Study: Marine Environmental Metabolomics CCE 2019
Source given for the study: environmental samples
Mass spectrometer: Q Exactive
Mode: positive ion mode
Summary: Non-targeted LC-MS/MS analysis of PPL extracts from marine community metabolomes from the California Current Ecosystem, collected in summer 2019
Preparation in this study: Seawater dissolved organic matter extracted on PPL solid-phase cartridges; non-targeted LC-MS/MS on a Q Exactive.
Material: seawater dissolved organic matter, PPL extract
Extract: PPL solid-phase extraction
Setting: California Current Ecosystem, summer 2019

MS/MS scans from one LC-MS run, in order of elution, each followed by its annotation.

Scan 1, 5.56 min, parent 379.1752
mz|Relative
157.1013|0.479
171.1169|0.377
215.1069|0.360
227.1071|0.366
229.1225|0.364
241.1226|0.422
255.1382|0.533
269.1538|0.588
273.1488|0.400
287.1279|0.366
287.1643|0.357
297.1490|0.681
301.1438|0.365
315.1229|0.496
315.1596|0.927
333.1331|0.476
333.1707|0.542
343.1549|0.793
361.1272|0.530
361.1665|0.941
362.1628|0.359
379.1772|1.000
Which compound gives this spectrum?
Ion formula C20H27O7+; adduct and structure open.
Peak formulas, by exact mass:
157.1013: C12H13+
171.1169: C13H15+
215.1069: C14H15O2+
227.1071: C15H15O2+
229.1225: C15H17O2+
241.1226: C16H17O2+
255.1382: C17H19O2+
269.1538: C18H21O2+
273.1488: C17H21O3+
287.1279: C17H19O4+ loss of C3H8O3
287.1643: C18H23O3+ loss of C2H4O4
297.1490: C19H21O3+ loss of CH6O4
301.1438: C18H21O4+ loss of C2H6O3
315.1229: C18H19O5+ loss of C2H8O2
315.1596: C19H23O4+ loss of CH2O2 + H2O
333.1707: C19H25O5+ loss of CH2O2
343.1549: C20H23O5+ loss of 2 H2O
361.1665: C20H25O6+ loss of H2O
379.1772: precursor

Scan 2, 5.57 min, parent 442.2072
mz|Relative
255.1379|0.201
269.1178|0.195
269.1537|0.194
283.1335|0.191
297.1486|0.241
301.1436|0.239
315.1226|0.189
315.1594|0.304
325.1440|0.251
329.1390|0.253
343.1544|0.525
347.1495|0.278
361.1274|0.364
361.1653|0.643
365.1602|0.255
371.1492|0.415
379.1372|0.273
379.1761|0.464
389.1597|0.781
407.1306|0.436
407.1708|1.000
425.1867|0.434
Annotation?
Likely formula C21H28O9 ([M+NH4]+, ion C21H32NO9+).
Peak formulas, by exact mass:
269.1537: C18H21O2+
283.1335: C18H19O3+
297.1486: C19H21O3+
301.1436: C18H21O4+
315.1594: C19H23O4+
325.1440: C20H21O4+
329.1390: C19H21O5+
343.1544: C20H23O5+ loss of CH9NO4
347.1495: C19H23O6+ loss of C2H9NO3
361.1653: C20H25O6+ loss of CH7NO3
365.1602: C19H25O7+ loss of C2H7NO2
371.1492: C21H23O6+ loss of H9NO3
379.1761: C20H27O7+ loss of CH5NO2
389.1597: C21H25O7+ loss of 2 H2O + NH3
407.1708: C21H27O8+ loss of H2O + NH3

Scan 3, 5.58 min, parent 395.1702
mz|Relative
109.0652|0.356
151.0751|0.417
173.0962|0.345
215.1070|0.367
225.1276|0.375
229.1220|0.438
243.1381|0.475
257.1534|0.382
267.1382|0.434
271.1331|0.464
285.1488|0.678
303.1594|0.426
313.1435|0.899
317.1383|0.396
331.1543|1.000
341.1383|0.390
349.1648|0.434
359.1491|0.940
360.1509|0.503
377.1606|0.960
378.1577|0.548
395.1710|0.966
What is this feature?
Likely formula C20H26O8 ([M+H]+, ion C20H27O8+). Class: Prenol lipids.
Peak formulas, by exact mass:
109.0652: C7H9O+
151.0751: C9H11O2+
173.0962: C12H13O+
215.1070: C14H15O2+
225.1276: C16H17O+
243.1381: C16H19O2+
267.1382: C18H19O2+
271.1331: C17H19O3+
285.1488: C18H21O3+
303.1594: C18H23O4+ loss of C2H4O4
313.1435: C19H21O4+ loss of CH6O4
331.1543: C19H23O5+ loss of CH2O2 + H2O
349.1648: C19H25O6+ loss of CH2O2
359.1491: C20H23O6+ loss of 2 H2O
377.1606: C20H25O7+ loss of H2O
395.1710: precursor

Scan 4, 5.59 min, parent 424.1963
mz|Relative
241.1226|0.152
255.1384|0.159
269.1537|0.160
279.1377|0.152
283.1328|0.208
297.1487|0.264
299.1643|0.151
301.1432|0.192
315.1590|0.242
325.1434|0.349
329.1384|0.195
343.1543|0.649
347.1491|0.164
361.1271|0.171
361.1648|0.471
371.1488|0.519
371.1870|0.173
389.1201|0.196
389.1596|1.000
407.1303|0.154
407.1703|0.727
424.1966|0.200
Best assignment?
Likely formula C21H26O8 ([M+NH4]+, ion C21H30NO8+).
Peak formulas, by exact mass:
241.1226: C16H17O2+
255.1384: C17H19O2+
269.1537: C18H21O2+
297.1487: C19H21O3+
299.1643: C19H23O3+
329.1384: C19H21O5+ loss of C2H9NO3
343.1543: C20H23O5+ loss of CH7NO3
347.1491: C19H23O6+ loss of C2H7NO2
361.1648: C20H25O6+ loss of CH5NO2
389.1596: C21H25O7+ loss of H2O + NH3
407.1703: C21H27O8+ loss of NH3
424.1966: precursor

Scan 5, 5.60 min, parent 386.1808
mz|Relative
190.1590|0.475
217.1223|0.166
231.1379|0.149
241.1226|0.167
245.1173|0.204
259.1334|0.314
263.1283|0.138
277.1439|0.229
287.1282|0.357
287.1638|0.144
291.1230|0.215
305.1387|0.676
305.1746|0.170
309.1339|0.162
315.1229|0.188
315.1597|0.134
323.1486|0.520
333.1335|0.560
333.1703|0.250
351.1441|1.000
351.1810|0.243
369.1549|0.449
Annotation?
Ion formula C18H28NO8+; adduct and structure open.
Peak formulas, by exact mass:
190.1590: C13H20N+
217.1223: C14H17O2+
231.1379: C15H19O2+
241.1226: C16H17O2+
245.1173: C15H17O3+
259.1334: C16H19O3+
263.1283: C15H19O4+
277.1439: C16H21O4+
287.1282: C17H19O4+ loss of CH9NO4
291.1230: C16H19O5+ loss of C2H9NO3
305.1387: C17H21O5+ loss of CH7NO3
309.1339: C16H21O6+ loss of C2H7NO2
315.1229: C18H19O5+ loss of H9NO3
333.1335: C18H21O6+ loss of 2 H2O + NH3
351.1441: C18H23O7+ loss of H2O + NH3
369.1549: C18H25O8+ loss of NH3

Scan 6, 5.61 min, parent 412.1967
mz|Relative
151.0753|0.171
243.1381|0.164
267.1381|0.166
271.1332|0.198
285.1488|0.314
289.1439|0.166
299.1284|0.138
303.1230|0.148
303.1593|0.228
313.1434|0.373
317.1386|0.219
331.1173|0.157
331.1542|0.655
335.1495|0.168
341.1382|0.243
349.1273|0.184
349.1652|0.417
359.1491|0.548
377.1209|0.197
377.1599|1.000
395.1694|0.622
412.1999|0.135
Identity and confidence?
Likely formula C20H26O8 ([M+NH4]+, ion C20H30NO8+).
Peak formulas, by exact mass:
151.0753: C9H11O2+
243.1381: C16H19O2+
267.1381: C18H19O2+
271.1332: C17H19O3+
285.1488: C18H21O3+
289.1439: C17H21O4+
299.1284: C18H19O4+
303.1230: C17H19O5+
303.1593: C18H23O4+
317.1386: C18H21O5+ loss of C2H9NO3
331.1542: C19H23O5+ loss of CH7NO3
335.1495: C18H23O6+ loss of C2H7NO2
349.1652: C19H25O6+ loss of CH5NO2
359.1491: C20H23O6+ loss of 2 H2O + NH3
377.1599: C20H25O7+ loss of H2O + NH3
412.1999: precursor

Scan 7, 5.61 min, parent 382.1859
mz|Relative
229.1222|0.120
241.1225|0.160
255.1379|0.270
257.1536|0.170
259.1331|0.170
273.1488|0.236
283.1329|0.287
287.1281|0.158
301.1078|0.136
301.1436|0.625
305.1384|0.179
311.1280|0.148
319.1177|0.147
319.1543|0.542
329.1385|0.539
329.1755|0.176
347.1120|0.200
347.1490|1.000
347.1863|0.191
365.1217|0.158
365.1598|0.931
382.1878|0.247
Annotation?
Ion formula C19H28NO7+; adduct and structure open.
Peak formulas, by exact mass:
229.1222: C15H17O2+
241.1225: C16H17O2+
255.1379: C17H19O2+
257.1536: C17H21O2+
259.1331: C16H19O3+
273.1488: C17H21O3+
283.1329: C18H19O3+ loss of CH9NO4
287.1281: C17H19O4+ loss of C2H9NO3
301.1078: C17H17O5+ loss of C2H11NO2
301.1436: C18H21O4+ loss of CH7NO3
311.1280: C19H19O4+ loss of H9NO3
319.1177: C17H19O6+ loss of C2H9NO
319.1543: C18H23O5+ loss of CH5NO2
329.1385: C19H21O5+ loss of 2 H2O + NH3
347.1490: C19H23O6+ loss of H2O + NH3
365.1598: C19H25O7+ loss of NH3
382.1878: precursor

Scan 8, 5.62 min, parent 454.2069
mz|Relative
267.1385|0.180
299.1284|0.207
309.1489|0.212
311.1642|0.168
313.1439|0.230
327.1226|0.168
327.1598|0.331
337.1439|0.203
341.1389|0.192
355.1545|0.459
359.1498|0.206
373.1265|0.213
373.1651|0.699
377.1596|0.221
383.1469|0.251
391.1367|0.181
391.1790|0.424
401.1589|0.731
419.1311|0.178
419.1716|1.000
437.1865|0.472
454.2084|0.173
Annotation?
Likely formula C22H28O9 ([M+NH4]+, ion C22H32NO9+).
Peak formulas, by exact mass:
309.1489: C20H21O3+
311.1642: C20H23O3+
313.1439: C19H21O4+
327.1598: C20H23O4+
337.1439: C21H21O4+
341.1389: C20H21O5+
355.1545: C21H23O5+ loss of CH9NO4
359.1498: C20H23O6+ loss of C2H9NO3
373.1651: C21H25O6+ loss of CH7NO3
377.1596: C20H25O7+ loss of C2H7NO2
419.1716: C22H27O8+ loss of H2O + NH3
454.2084: precursor

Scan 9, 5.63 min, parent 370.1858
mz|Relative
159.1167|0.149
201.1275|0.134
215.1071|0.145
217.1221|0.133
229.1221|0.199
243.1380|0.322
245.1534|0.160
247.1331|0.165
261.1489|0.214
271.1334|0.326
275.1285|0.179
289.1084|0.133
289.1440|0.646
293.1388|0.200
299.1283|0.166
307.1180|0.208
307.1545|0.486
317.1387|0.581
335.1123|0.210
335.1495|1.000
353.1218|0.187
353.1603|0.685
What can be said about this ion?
Likely formula C18H24O7 ([M+NH4]+, ion C18H28NO7+).
Peak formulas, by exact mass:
159.1167: C12H15+
201.1275: C14H17O+
229.1221: C15H17O2+
243.1380: C16H19O2+
247.1331: C15H19O3+
261.1489: C16H21O3+
271.1334: C17H19O3+ loss of CH9NO4
275.1285: C16H19O4+ loss of C2H9NO3
289.1084: C16H17O5+ loss of C2H11NO2
289.1440: C17H21O4+ loss of CH7NO3
293.1388: C16H21O5+ loss of C2H7NO2
299.1283: C18H19O4+ loss of H9NO3
307.1180: C16H19O6+ loss of C2H9NO
307.1545: C17H23O5+ loss of CH5NO2
317.1387: C18H21O5+ loss of 2 H2O + NH3
335.1495: C18H23O6+ loss of H2O + NH3
353.1603: C18H25O7+ loss of NH3

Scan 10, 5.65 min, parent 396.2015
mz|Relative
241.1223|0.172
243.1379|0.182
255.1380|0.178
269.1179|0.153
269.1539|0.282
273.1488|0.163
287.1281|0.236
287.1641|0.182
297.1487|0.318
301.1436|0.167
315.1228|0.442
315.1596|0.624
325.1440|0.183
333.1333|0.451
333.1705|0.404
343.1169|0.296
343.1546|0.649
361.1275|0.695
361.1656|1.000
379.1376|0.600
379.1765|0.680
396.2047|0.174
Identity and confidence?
Likely formula C20H26O7 ([M+NH4]+, ion C20H30NO7+).
Peak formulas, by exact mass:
243.1379: C16H19O2+
255.1380: C17H19O2+
269.1179: C17H17O3+
269.1539: C18H21O2+
273.1488: C17H21O3+
287.1281: C17H19O4+
297.1487: C19H21O3+ loss of CH9NO4
301.1436: C18H21O4+ loss of C2H9NO3
315.1228: C18H19O5+ loss of C2H11NO2
315.1596: C19H23O4+ loss of CH7NO3
325.1440: C20H21O4+ loss of H9NO3
333.1333: C18H21O6+ loss of C2H9NO
333.1705: C19H25O5+ loss of CH5NO2
343.1546: C20H23O5+ loss of 2 H2O + NH3
361.1656: C20H25O6+ loss of H2O + NH3
379.1765: C20H27O7+ loss of NH3
396.2047: precursor

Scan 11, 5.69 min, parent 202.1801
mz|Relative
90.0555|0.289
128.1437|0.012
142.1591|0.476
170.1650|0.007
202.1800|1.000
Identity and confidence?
Likely formula C11H23NO2 ([M+H]+, ion C11H24NO2+). Class: Carboxylic acids and derivatives.
Peak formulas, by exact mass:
90.0555: C3H8NO2+
142.1591: C9H20N+ loss of C2H4O2
202.1800: precursor
Structure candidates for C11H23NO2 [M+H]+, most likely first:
3-(octylamino)propanoic acid, CCCCCCCCNCCC(=O)O (14%)
2-methoxy-N-octylacetamide, CCCCCCCCNC(=O)COC (5%)
3-(6-methylheptylamino)propanoic acid, CC(C)CCCCCNCCC(=O)O (4%)
none of these (77%)

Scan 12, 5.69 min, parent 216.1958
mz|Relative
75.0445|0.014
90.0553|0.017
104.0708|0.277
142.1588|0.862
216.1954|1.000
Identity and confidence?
Likely formula C12H25NO2 ([M+H]+, ion C12H26NO2+).
Peak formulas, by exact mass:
104.0708: C4H10NO2+
142.1588: C9H20N+ loss of C3H6O2
216.1954: precursor

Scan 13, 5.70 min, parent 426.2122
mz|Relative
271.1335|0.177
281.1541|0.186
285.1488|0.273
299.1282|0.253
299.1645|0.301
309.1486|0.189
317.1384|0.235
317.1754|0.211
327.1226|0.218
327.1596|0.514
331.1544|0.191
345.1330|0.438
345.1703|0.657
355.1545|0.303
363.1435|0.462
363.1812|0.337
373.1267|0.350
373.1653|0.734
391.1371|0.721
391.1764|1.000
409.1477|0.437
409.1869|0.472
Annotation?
Likely formula C21H28O8 ([M+NH4]+, ion C21H32NO8+).
Peak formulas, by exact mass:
281.1541: C19H21O2+
285.1488: C18H21O3+
299.1282: C18H19O4+
299.1645: C19H23O3+
309.1486: C20H21O3+
317.1384: C18H21O5+
317.1754: C19H25O4+
327.1596: C20H23O4+ loss of CH9NO4
331.1544: C19H23O5+ loss of C2H9NO3
345.1703: C20H25O5+ loss of CH7NO3
355.1545: C21H23O5+ loss of H9NO3
363.1812: C20H27O6+ loss of CH5NO2
373.1653: C21H25O6+ loss of 2 H2O + NH3
391.1764: C21H27O7+ loss of H2O + NH3
409.1869: C21H29O8+ loss of NH3

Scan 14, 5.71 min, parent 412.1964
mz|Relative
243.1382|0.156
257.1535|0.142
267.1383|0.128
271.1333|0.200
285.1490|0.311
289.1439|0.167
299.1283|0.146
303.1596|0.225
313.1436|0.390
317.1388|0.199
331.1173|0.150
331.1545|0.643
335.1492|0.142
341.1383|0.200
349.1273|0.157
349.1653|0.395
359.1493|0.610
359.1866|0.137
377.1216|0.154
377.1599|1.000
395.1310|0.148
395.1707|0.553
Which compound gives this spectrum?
Likely formula C20H26O8 ([M+NH4]+, ion C20H30NO8+).
Peak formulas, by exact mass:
243.1382: C16H19O2+
257.1535: C17H21O2+
267.1383: C18H19O2+
271.1333: C17H19O3+
285.1490: C18H21O3+
289.1439: C17H21O4+
299.1283: C18H19O4+
303.1596: C18H23O4+
313.1436: C19H21O4+ loss of CH9NO4
317.1388: C18H21O5+ loss of C2H9NO3
331.1545: C19H23O5+ loss of CH7NO3
335.1492: C18H23O6+ loss of C2H7NO2
349.1653: C19H25O6+ loss of CH5NO2
359.1493: C20H23O6+ loss of 2 H2O + NH3
377.1599: C20H25O7+ loss of H2O + NH3
395.1707: C20H27O8+ loss of NH3

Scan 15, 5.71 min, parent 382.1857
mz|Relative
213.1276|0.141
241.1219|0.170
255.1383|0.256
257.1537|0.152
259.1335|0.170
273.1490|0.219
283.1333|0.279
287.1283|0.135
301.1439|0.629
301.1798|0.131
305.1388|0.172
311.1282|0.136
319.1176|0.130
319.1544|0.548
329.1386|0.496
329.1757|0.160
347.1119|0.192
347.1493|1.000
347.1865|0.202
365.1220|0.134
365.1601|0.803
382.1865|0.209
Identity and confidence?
Likely formula C19H24O7 ([M+NH4]+, ion C19H28NO7+).
Peak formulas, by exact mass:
213.1276: C15H17O+
255.1383: C17H19O2+
257.1537: C17H21O2+
259.1335: C16H19O3+
273.1490: C17H21O3+
283.1333: C18H19O3+ loss of CH9NO4
287.1283: C17H19O4+ loss of C2H9NO3
301.1439: C18H21O4+ loss of CH7NO3
305.1388: C17H21O5+ loss of C2H7NO2
311.1282: C19H19O4+ loss of H9NO3
319.1176: C17H19O6+ loss of C2H9NO
319.1544: C18H23O5+ loss of CH5NO2
329.1386: C19H21O5+ loss of 2 H2O + NH3
347.1493: C19H23O6+ loss of H2O + NH3
365.1601: C19H25O7+ loss of NH3
382.1865: precursor

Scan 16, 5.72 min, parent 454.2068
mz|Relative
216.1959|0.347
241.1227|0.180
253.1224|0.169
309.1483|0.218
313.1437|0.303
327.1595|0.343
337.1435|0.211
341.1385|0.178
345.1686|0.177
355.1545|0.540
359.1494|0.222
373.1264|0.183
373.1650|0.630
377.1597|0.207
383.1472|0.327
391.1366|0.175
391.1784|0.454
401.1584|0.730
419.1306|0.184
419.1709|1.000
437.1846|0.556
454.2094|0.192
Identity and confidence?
Ion formula C22H32NO9+; adduct and structure open. Class: Prenol lipids.
Peak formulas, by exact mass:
216.1959: C12H26NO2+
241.1227: C16H17O2+
313.1437: C19H21O4+
327.1595: C20H23O4+
337.1435: C21H21O4+
341.1385: C20H21O5+
355.1545: C21H23O5+ loss of CH9NO4
359.1494: C20H23O6+ loss of C2H9NO3
373.1650: C21H25O6+ loss of CH7NO3
377.1597: C20H25O7+ loss of C2H7NO2
419.1709: C22H27O8+ loss of H2O + NH3
454.2094: precursor

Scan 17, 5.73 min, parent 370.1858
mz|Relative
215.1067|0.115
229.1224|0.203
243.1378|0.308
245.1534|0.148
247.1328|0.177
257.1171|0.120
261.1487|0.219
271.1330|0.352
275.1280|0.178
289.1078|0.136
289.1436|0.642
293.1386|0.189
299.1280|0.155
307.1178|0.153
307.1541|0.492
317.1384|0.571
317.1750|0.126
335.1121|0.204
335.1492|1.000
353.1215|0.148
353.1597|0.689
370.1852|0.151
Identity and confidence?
Likely formula C18H24O7 ([M+NH4]+, ion C18H28NO7+).
Peak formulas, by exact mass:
229.1224: C15H17O2+
247.1328: C15H19O3+
261.1487: C16H21O3+
271.1330: C17H19O3+ loss of CH9NO4
275.1280: C16H19O4+ loss of C2H9NO3
289.1078: C16H17O5+ loss of C2H11NO2
289.1436: C17H21O4+ loss of CH7NO3
293.1386: C16H21O5+ loss of C2H7NO2
299.1280: C18H19O4+ loss of H9NO3
307.1178: C16H19O6+ loss of C2H9NO
307.1541: C17H23O5+ loss of CH5NO2
317.1384: C18H21O5+ loss of 2 H2O + NH3
335.1492: C18H23O6+ loss of H2O + NH3
353.1597: C18H25O7+ loss of NH3
370.1852: precursor

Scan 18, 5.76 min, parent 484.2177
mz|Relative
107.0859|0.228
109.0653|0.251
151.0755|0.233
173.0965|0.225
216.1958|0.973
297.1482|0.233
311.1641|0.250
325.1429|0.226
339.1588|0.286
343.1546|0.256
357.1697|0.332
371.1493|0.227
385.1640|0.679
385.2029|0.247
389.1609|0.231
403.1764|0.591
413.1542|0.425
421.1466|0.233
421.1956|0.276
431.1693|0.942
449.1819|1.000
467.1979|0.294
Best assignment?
Ion formula C23H34NO10+; adduct and structure open.
Peak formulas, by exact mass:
107.0859: C8H11+
109.0653: C7H9O+
151.0755: C9H11O2+
173.0965: C12H13O+
216.1958: C12H26NO2+
343.1546: C20H23O5+
357.1697: C21H25O5+
371.1493: C21H23O6+
389.1609: C21H25O7+ loss of C2H9NO3
403.1764: C22H27O7+ loss of CH7NO3
421.1956: C18H31NO10+•
449.1819: C23H29O9+ loss of H2O + NH3

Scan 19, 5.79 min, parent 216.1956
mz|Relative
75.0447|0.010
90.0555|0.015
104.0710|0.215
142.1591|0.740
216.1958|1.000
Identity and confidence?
Likely formula C12H25NO2 ([M+H]+, ion C12H26NO2+). Class: Carboxylic acids and derivatives.
Peak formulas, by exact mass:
104.0710: C4H10NO2+
142.1591: C9H20N+ loss of C3H6O2
216.1958: precursor

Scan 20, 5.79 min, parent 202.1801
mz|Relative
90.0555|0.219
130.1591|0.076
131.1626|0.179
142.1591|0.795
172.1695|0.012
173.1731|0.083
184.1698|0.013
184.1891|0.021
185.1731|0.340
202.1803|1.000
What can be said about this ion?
Likely formula C11H23NO2 ([M+H]+, ion C11H24NO2+).
Peak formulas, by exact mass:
90.0555: C3H8NO2+
130.1591: C8H20N+ loss of C3H4O2
142.1591: C9H20N+ loss of C2H4O2
202.1803: precursor
Structure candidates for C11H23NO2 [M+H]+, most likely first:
3-(octylamino)propanoic acid, CCCCCCCCNCCC(=O)O (13%)
CCCCCC(CC)NC(C)C(=O)O (5%)
none of these (82%)

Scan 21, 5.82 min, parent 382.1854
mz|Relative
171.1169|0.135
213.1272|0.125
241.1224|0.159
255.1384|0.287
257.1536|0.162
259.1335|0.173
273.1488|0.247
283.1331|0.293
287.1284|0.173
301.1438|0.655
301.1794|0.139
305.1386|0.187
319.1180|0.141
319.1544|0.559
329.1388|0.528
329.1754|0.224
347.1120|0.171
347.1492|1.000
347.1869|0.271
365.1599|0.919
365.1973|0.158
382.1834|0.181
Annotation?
Likely formula C19H24O7 ([M+NH4]+, ion C19H28NO7+).
Peak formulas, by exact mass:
171.1169: C13H15+
213.1272: C15H17O+
241.1224: C16H17O2+
255.1384: C17H19O2+
257.1536: C17H21O2+
259.1335: C16H19O3+
273.1488: C17H21O3+
283.1331: C18H19O3+ loss of CH9NO4
287.1284: C17H19O4+ loss of C2H9NO3
301.1438: C18H21O4+ loss of CH7NO3
305.1386: C17H21O5+ loss of C2H7NO2
319.1180: C17H19O6+ loss of C2H9NO
319.1544: C18H23O5+ loss of CH5NO2
329.1388: C19H21O5+ loss of 2 H2O + NH3
347.1492: C19H23O6+ loss of H2O + NH3
365.1599: C19H25O7+ loss of NH3
382.1834: precursor

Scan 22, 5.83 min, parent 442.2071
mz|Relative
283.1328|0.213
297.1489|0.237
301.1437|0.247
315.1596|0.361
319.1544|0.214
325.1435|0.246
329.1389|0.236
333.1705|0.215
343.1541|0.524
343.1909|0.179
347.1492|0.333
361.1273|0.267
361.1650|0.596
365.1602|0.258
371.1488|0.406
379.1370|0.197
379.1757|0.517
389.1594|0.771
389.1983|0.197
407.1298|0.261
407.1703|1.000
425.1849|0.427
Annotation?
Likely formula C21H28O9 ([M+NH4]+, ion C21H32NO9+).
Peak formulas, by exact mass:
297.1489: C19H21O3+
301.1437: C18H21O4+
315.1596: C19H23O4+
319.1544: C18H23O5+
325.1435: C20H21O4+
329.1389: C19H21O5+
333.1705: C19H25O5+
343.1541: C20H23O5+ loss of CH9NO4
347.1492: C19H23O6+ loss of C2H9NO3
361.1650: C20H25O6+ loss of CH7NO3
365.1602: C19H25O7+ loss of C2H7NO2
379.1757: C20H27O7+ loss of CH5NO2
407.1703: C21H27O8+ loss of H2O + NH3

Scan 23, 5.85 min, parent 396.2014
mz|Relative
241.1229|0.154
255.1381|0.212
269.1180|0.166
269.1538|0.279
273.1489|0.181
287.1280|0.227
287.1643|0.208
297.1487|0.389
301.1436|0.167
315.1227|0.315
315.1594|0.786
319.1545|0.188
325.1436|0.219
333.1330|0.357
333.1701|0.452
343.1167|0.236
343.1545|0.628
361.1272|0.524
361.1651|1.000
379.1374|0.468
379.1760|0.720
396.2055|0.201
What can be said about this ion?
Ion formula C20H30NO7+; adduct and structure open.
Peak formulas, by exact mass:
255.1381: C17H19O2+
269.1180: C17H17O3+
269.1538: C18H21O2+
273.1489: C17H21O3+
287.1280: C17H19O4+
287.1643: C18H23O3+
297.1487: C19H21O3+ loss of CH9NO4
301.1436: C18H21O4+ loss of C2H9NO3
315.1594: C19H23O4+ loss of CH7NO3
319.1545: C18H23O5+ loss of C2H7NO2
325.1436: C20H21O4+ loss of H9NO3
333.1701: C19H25O5+ loss of CH5NO2
343.1545: C20H23O5+ loss of 2 H2O + NH3
361.1651: C20H25O6+ loss of H2O + NH3
379.1760: C20H27O7+ loss of NH3
396.2055: precursor

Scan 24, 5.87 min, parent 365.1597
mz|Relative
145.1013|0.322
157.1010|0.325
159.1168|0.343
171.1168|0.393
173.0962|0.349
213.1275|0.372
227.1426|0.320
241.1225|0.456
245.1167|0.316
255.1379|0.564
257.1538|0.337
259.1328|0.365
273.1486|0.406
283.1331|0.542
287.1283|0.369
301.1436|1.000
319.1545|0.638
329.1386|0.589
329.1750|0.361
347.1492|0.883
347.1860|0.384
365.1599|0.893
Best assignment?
Ion formula C19H25O7+; adduct and structure open.
Peak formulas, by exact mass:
157.1010: C12H13+
159.1168: C12H15+
171.1168: C13H15+
173.0962: C12H13O+
213.1275: C15H17O+
241.1225: C16H17O2+
255.1379: C17H19O2+
257.1538: C17H21O2+
259.1328: C16H19O3+
273.1486: C17H21O3+ loss of C2H4O4
283.1331: C18H19O3+ loss of CH6O4
287.1283: C17H19O4+ loss of C2H6O3
301.1436: C18H21O4+ loss of CH2O2 + H2O
319.1545: C18H23O5+ loss of CH2O2
329.1386: C19H21O5+ loss of 2 H2O
347.1492: C19H23O6+ loss of H2O
365.1599: precursor

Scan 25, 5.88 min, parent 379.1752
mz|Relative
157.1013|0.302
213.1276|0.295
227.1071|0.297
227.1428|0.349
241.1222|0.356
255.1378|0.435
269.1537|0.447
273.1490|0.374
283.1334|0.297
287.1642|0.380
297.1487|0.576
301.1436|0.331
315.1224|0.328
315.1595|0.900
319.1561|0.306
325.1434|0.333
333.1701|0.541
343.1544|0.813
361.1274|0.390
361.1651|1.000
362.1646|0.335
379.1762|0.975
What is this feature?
Ion formula C20H27O7+; adduct and structure open.
Peak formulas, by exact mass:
157.1013: C12H13+
213.1276: C15H17O+
227.1071: C15H15O2+
241.1222: C16H17O2+
269.1537: C18H21O2+
273.1490: C17H21O3+
283.1334: C18H19O3+ loss of C2H8O4
297.1487: C19H21O3+ loss of CH6O4
301.1436: C18H21O4+ loss of C2H6O3
315.1595: C19H23O4+ loss of CH2O2 + H2O
319.1561: C18H23O5+ loss of C2H4O2
333.1701: C19H25O5+ loss of CH2O2
343.1544: C20H23O5+ loss of 2 H2O
361.1651: C20H25O6+ loss of H2O
379.1762: precursor
